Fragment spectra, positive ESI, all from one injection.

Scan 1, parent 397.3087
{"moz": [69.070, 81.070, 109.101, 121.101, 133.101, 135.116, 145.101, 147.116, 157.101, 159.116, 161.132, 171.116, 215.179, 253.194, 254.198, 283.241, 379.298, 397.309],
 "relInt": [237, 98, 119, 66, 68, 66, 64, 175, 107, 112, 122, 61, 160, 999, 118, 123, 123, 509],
 "assignment": ["C5H9+", "C6H9+", "C8H13+", "C9H13+", "C10H13+", "C10H15+", "C11H13+", "C11H15+", "C12H13+", "C12H15+", "C12H17+", "C13H15+", "C16H23+", "C19H25+", "", "C21H31+", "C27H39O+ (loss of H2O)", "C27H41O2+ (precursor)"]}
-> Ion formula C27H41O2+; adduct and structure open. Elutes at 368 s.

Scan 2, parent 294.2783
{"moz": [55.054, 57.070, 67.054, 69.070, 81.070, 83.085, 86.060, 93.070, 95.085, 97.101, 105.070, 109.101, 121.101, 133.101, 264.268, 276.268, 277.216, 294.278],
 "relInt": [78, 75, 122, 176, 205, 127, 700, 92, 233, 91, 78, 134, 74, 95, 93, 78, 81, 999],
 "assignment": ["C4H7+", "C4H9+", "C5H7+", "C5H9+", "C6H9+", "C6H11+", "C4H8NO+", "C7H9+", "C7H11+", "C7H13+", "C8H9+", "C8H13+", "C9H13+", "C10H13+", "C18H34N+ (loss of CH2O)", "C19H34N+ (loss of H2O)", "", "C19H36NO+ (precursor)"]}
-> Ion formula C19H36NO+; adduct and structure open. Elutes at 368 s.

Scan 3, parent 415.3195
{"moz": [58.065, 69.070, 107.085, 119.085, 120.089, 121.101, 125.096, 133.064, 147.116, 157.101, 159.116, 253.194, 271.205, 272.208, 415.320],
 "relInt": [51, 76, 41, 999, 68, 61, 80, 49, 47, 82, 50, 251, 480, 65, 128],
 "assignment": ["", "", "C8H11+", "C9H11+", "", "C9H13+", "", "", "C11H15+", "C12H13+", "C12H15+", "C19H25+", "C19H27O+", "", "C27H43O3+ (precursor)"]}
-> C27H42O3, [M+H]+: diosgenin or an isomer (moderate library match). CC1CCC2(OC1)OC1CC3C4CC=C5CC(O)CCC5(C)C4CCC3(C)C1C2C. Elutes at 368 s.

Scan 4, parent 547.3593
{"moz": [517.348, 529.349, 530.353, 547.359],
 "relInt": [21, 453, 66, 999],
 "assignment": ["C29H50NaO6+ (loss of CH2O)", "C30H50NaO6+ (loss of H2O)", "", "C30H52NaO7+ (precursor)"]}
-> C30H52NaO7+; most likely C30H52O7 as [M+Na]+. No structure assigned. Elutes at 369 s.

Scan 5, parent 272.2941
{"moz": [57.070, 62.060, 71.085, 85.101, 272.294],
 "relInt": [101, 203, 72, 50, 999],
 "assignment": ["C4H9+", "C2H8NO+", "C5H11+", "C6H13+", "C17H38NO+ (precursor)"]}
-> C17H38NO+; most likely C17H37NO as [M+H]+. No structure assigned. Elutes at 369 s.
Possible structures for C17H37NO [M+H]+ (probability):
  0.12 CCCCCCCCCCCCCC(C)NCCO (in silico)
  0.10 2-pentadecoxyethanamine, CCCCCCCCCCCCCCCOCCN
  0.78 none of these

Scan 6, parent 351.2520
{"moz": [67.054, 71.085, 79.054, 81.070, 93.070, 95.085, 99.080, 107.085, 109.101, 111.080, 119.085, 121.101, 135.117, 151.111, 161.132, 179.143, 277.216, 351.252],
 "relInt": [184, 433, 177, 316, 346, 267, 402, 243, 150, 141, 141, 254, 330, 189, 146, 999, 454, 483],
 "assignment": ["C5H7+", "C5H11+", "C6H7+", "C6H9+", "C7H9+", "C7H11+", "C6H11O+", "C8H11+", "C8H13+", "C7H11O+", "C9H11+", "C9H13+", "C10H15+", "C10H15O+", "C12H17+", "C12H19O+", "C18H29O2+ (loss of C3H6O2)", "C21H35O4+ (precursor)"]}
-> Ion formula C21H35O4+; adduct and structure open. Elutes at 370 s.

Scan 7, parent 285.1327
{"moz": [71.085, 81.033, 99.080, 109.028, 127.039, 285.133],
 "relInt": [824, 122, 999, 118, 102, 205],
 "assignment": ["C5H11+", "C5H5O+", "C6H11O+", "C6H5O2+", "C6H7O3+", "C14H21O6+ (precursor)"]}
-> Ion formula probably C14H21O6+. Elutes at 372 s.

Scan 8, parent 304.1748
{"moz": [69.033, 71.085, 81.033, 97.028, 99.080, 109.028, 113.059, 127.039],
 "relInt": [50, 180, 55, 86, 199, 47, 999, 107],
 "assignment": ["C4H5O+", "C5H11+", "C5H5O+", "C5H5O2+", "C6H11O+", "C6H5O2+", "C6H9O2+", "C6H7O3+"]}
-> Ion formula C14H26NO6+; adduct and structure open. Elutes at 372 s.

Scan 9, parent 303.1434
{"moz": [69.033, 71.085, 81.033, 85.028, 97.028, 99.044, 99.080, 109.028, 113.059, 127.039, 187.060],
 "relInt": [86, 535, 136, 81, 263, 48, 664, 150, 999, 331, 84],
 "assignment": ["C4H5O+", "C5H11+", "C5H5O+", "C4H5O2+", "C5H5O2+", "C5H7O2+", "C6H11O+", "C6H5O2+", "C6H9O2+", "C6H7O3+", "C8H11O5+"]}
-> Ion formula C14H23O7+; adduct and structure open. Elutes at 372 s.

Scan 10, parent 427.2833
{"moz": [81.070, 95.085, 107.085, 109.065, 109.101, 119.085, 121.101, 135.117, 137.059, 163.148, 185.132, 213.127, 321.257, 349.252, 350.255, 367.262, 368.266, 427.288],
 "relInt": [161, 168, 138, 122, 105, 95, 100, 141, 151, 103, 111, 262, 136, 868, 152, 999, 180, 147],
 "assignment": ["C6H9+", "C7H11+", "C8H11+", "C7H9O+", "C8H13+", "C9H11+", "C9H13+", "C10H15+", "C8H9O2+", "C12H19+", "C14H17+", "C15H17O+", "C24H33+", "C25H33O+ (loss of C2H6O3)", "", "C25H35O2+ (loss of C2H4O2)", "", "C27H39O4+ (precursor)"]}
-> Ion formula C27H39O4+; adduct and structure open. Elutes at 374 s.

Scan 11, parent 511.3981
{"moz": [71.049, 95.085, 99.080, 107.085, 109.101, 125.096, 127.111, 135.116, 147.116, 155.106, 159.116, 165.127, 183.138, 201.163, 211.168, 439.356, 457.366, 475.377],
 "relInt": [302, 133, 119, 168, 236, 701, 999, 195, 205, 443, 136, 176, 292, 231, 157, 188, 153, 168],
 "assignment": ["C4H7O+", "C7H11+", "C6H11O+", "C8H11+", "C8H13+", "C8H13O+", "C8H15O+", "C10H15+", "C11H15+", "C9H15O2+", "C12H15+", "C11H17O+", "C11H19O2+", "C15H21+", "C13H23O2+", "C30H47O2+ (loss of H8O4)", "C30H49O3+ (loss of 3 H2O)", "C30H51O4+ (loss of 2 H2O)"]}
-> C30H55O6+; most likely C30H54O6 as [M+H]+. No structure assigned. Elutes at 376 s.

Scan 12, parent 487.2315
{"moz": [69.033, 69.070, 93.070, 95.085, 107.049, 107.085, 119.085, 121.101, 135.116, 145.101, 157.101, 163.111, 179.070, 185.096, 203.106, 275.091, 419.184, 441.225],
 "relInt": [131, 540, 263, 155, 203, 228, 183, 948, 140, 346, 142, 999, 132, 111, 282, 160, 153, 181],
 "assignment": ["C4H5O+", "C5H9+", "C7H9+", "C7H11+", "C7H7O+", "C8H11+", "C9H11+", "C9H13+", "C10H15+", "C11H13+", "C12H13+", "C11H15O+", "C10H11O3+", "C13H13O+", "C13H15O2+", "C15H15O5+", "C26H27O5+ (loss of CH8O3)", "C26H33O6+ (loss of CH2O2)"]}
-> Ion formula probably C27H35O8+. Elutes at 377 s.

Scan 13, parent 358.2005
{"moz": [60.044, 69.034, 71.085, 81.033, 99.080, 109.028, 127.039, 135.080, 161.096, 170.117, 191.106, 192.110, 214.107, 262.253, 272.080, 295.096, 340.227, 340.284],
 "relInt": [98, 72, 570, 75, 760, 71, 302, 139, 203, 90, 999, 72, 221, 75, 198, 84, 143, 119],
 "assignment": ["", "C4H5O+", "C5H11+", "C5H5O+", "C6H11O+", "C6H5O2+", "C6H7O3+", "C9H11O+", "C11H13O+", "C9H16NO2+", "C12H15O2+", "", "C10H16NO4+", "", "", "", "", ""]}
-> Ion formula C21H28NO4+; adduct and structure open. Elutes at 377 s.

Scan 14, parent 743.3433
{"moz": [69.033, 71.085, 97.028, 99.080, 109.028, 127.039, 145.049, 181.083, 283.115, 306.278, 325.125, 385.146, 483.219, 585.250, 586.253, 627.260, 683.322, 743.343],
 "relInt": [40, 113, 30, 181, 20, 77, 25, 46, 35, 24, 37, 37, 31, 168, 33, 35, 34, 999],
 "assignment": ["C4H5O+", "C5H11+", "C5H5O2+", "C6H11O+", "C6H5O2+", "C6H7O3+", "C6H9O4+", "C8H14NaO3+", "C12H20NaO6+", "", "C14H22NaO7+", "C16H26NaO9+", "C22H36NaO10+", "C26H42NaO13+", "", "C28H44NaO14+", "C32H52NaO14+ (loss of C2H4O2)", "C34H56NaO16+ (precursor)"]}
-> C34H56NaO16+; most likely C34H56O16 as [M+Na]+. No structure assigned. Elutes at 378 s.

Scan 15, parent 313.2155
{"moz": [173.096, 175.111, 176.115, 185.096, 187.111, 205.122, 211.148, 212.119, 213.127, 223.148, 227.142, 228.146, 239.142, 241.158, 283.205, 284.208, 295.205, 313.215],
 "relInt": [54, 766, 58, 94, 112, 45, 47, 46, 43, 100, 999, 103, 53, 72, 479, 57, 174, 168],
 "assignment": ["C12H13O+", "C12H15O+", "", "C13H13O+", "C13H15O+", "C13H17O2+", "C16H19+", "", "C15H17O+", "C17H19+ (loss of C4H10O2)", "C16H19O+ (loss of C5H10O)", "", "C17H19O+ (loss of C4H10O)", "C17H21O+ (loss of C4H8O)", "C20H27O+ (loss of CH2O)", "", "C21H27O+ (loss of H2O)", "C21H29O2+ (precursor)"]}
-> Ion formula C21H29O2+; adduct and structure open. Elutes at 378 s.

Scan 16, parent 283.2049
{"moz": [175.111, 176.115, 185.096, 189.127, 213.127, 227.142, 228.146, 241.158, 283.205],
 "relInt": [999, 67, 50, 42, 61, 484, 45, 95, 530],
 "assignment": ["C12H15O+", "", "C13H13O+ (loss of C7H14)", "C13H17O+ (loss of C7H10)", "C15H17O+ (loss of C5H10)", "C16H19O+ (loss of C4H8)", "", "C17H21O+ (loss of C3H6)", "C20H27O+ (precursor)"]}
-> Ion formula C20H27O+; adduct and structure open. Elutes at 379 s.

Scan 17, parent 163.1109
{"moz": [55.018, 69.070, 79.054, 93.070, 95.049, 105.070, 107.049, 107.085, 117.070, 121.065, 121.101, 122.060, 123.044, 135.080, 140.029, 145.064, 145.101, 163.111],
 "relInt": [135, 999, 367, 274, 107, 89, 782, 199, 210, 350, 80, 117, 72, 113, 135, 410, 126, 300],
 "assignment": ["C3H3O+", "C5H9+ (loss of C6H6O)", "C6H7+ (loss of C5H8O)", "C7H9+ (loss of C4H6O)", "C6H7O+ (loss of C5H8)", "C8H9+ (loss of C3H6O)", "C7H7O+ (loss of C4H8)", "C8H11+ (loss of C3H4O)", "C9H9+ (loss of C2H6O)", "C8H9O+ (loss of C3H6)", "C9H13+ (loss of C2H2O)", "", "", "C9H11O+ (loss of C2H4)", "", "", "C11H13+ (loss of H2O)", "C11H15O+ (precursor)"]}
-> Ion formula C11H15O+; adduct and structure open. Elutes at 382 s.

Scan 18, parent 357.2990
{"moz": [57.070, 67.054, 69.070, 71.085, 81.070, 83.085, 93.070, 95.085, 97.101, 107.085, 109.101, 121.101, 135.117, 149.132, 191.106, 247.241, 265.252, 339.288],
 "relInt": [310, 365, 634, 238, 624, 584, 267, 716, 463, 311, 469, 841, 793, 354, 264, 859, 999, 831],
 "assignment": ["C4H9+", "C5H7+", "C5H9+", "C5H11+", "C6H9+", "C6H11+", "C7H9+", "C7H11+", "C7H13+", "C8H11+", "C8H13+", "C9H13+", "C10H15+", "C11H17+", "", "C18H31+", "C18H33O+ (loss of C3H8O3)", "C21H39O3+ (loss of H2O)"]}
-> MG 18:1, C21H40O4, [M+H]+ (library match). Elutes at 383 s.

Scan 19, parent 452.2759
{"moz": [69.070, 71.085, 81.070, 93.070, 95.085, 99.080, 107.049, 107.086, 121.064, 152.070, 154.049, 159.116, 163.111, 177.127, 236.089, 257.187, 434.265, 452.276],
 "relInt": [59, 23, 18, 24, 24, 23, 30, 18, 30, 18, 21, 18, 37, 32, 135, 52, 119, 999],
 "assignment": ["C5H9+", "C5H11+", "C6H9+", "C7H9+", "C7H11+", "C6H11O+", "C7H7O+", "C8H11+", "C8H9O+", "C8H10NO2+", "C7H8NO3+", "C12H15+", "C11H15O+", "C12H17O+", "C10H15NNaO4+", "C16H26NaO+", "C26H37NNaO3+ (loss of H2O)", "C26H39NNaO4+ (precursor)"]}
-> C26H39NNaO4+; most likely C26H39NO4 as [M+Na]+. No structure assigned. Elutes at 385 s.

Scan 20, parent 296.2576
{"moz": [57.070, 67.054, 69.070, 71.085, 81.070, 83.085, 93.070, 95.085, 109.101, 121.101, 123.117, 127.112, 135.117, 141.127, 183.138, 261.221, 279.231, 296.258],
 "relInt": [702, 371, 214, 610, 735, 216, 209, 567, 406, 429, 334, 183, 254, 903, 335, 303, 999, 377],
 "assignment": ["C4H9+", "C5H7+", "C5H9+", "C5H11+", "C6H9+", "C6H11+", "C7H9+", "C7H11+", "C8H13+", "C9H13+", "C9H15+", "C8H15O+", "C10H15+", "C9H17O+", "C11H19O2+", "C18H29O+ (loss of H2O + NH3)", "C18H31O2+ (loss of NH3)", "C18H34NO2+ (precursor)"]}
-> Ion formula C18H34NO2+; adduct and structure open. Elutes at 387 s.

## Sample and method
Source: Alternaria
Instrument: Q Exactive
Preparation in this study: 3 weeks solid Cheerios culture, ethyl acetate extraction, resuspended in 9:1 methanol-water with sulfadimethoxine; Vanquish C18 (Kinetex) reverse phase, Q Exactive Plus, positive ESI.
Time: 3 weeks
Extract: ethyl acetate
Method: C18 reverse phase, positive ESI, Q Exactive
Material: fungal culture extract
Data set: Chemical and Genetic Fungal Diversity
Tags: LCMS, ALTERNARIA
MassIVE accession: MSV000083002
